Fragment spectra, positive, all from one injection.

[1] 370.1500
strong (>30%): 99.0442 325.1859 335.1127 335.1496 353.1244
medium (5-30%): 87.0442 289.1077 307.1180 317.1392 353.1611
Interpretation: Composition C17H24NO8+; not identified further. (p = 0.99). Retention time: 249 s.
Peak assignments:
- 353.1244: C17H21O8+ (loss of NH3)
- 335.1127: C17H19O7+ (loss of H2O + NH3)
- 307.1180: C16H19O6+ (loss of CH5NO2)
- 289.1077: C16H17O5+ (loss of CH7NO3)
- 99.0442: C5H7O2+
- 87.0442: C4H7O2+

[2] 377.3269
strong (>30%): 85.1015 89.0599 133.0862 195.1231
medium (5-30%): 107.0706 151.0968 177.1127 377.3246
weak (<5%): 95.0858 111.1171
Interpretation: Composition C21H45O5+; not identified further. Class: Organooxygen compounds. (p = 1.00). Retention time: 653 s.
Peak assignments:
- 377.3246: C21H45O5+ (precursor)
- 195.1231: C8H19O5+
- 151.0968: C6H15O4+
- 107.0706: C4H11O3+
- 95.0858: C7H11+
- 85.1015: C6H13+

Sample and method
Source given for the study: environmental samples
Mass spectrometer: Q Exactive
Sample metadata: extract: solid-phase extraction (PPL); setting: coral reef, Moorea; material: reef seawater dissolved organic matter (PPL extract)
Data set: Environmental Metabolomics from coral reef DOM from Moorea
